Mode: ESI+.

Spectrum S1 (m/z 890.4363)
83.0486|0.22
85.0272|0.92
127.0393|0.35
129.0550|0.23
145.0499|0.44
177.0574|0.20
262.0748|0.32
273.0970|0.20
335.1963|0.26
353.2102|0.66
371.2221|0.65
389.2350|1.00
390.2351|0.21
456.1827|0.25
Ion formula C42H68NO19+; adduct and structure open. Estimated probability 0.93. It comes off at 147 s.

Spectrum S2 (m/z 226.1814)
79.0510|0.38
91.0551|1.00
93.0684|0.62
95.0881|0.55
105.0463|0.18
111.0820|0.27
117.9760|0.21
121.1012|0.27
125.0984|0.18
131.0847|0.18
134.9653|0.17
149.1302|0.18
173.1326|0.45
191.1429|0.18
Ion formula C13H24NO2+; adduct and structure open. Estimated probability 0.92. It comes off at 287 s.

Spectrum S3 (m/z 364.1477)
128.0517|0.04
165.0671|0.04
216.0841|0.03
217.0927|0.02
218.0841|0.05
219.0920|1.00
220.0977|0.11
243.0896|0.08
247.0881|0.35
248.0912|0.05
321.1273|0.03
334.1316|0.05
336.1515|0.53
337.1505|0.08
Likely formula C24H17N3O ([M+H]+, ion C24H18N3O+). Likely class: Indoles and derivatives. Estimated probability 0.98. It comes off at 206 s.
Possible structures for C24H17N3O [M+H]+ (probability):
- Trisindoline, O=C1Nc2ccccc2C1(c1c[nH]c2ccccc12)c1c[nH]c2ccccc12 (0.30)
- 3,3-bis(1H-indol-2-yl)-1H-indol-2-one, O=C1Nc2ccccc2C1(c1cc2ccccc2[nH]1)c1cc2ccccc2[nH]1 (0.10)
- O=C1Nc2ccccc2C1(c1cc2ccccc2[nH]1)c1c[nH]c2ccccc12 (in silico) (0.03)
- not listed (0.57)

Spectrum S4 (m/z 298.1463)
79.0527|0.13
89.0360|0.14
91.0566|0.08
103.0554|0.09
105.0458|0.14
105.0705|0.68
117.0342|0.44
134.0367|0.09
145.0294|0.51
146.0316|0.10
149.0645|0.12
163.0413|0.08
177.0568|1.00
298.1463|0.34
Ion formula C18H20NO3+; adduct and structure open. Likely class: Cinnamic acids and derivatives. Estimated probability 1.00. It comes off at 182 s.

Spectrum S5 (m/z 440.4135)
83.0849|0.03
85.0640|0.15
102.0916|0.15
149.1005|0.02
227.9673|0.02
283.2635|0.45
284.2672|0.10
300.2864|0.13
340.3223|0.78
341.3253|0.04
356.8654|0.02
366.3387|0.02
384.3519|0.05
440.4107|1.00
Likely formula C27H53NO3 ([M+H]+, ion C27H54NO3+). Estimated probability 0.93. It comes off at 244 s.
Possible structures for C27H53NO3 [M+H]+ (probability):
- CCCCCCCCCCCCCCCC(=O)OCCN1C(C)(C)CC(O)CC1(C)C (in silico) (0.20)
- not listed (0.80)

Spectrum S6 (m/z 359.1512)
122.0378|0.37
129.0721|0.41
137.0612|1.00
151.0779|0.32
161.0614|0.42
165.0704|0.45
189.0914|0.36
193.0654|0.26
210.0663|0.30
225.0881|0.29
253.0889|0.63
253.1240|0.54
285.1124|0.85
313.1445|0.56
Ion formula C20H23O6+; adduct and structure open. Estimated probability 1.00. It comes off at 178 s.
Possible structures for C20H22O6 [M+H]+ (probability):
- pinoresinol, COc1cc(C2OCC3C(c4ccc(O)c(OC)c4)OCC23)ccc1O (0.05)
- COc1cc(C(c2ccc(O)c(OC)c2)C2COC(=O)C2C)ccc1O (0.05)
- not listed (0.90)

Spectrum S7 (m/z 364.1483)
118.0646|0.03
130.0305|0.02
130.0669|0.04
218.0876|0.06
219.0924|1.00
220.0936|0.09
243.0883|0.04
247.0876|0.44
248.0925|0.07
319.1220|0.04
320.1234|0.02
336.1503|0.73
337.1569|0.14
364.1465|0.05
Likely formula C24H17N3O ([M+H]+, ion C24H18N3O+). Estimated probability 0.98. It comes off at 205 s.
Possible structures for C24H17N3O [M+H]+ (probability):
- Trisindoline, O=C1Nc2ccccc2C1(c1c[nH]c2ccccc12)c1c[nH]c2ccccc12 (0.30)
- 3,3-bis(1H-indol-2-yl)-1H-indol-2-one, O=C1Nc2ccccc2C1(c1cc2ccccc2[nH]1)c1cc2ccccc2[nH]1 (0.10)
- O=C1Nc2ccccc2C1(c1cc2ccccc2[nH]1)c1c[nH]c2ccccc12 (in silico) (0.03)
- not listed (0.57)

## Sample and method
MS platform: Maxis II HD Bruker q-TOF
Run type: standard
Dataset: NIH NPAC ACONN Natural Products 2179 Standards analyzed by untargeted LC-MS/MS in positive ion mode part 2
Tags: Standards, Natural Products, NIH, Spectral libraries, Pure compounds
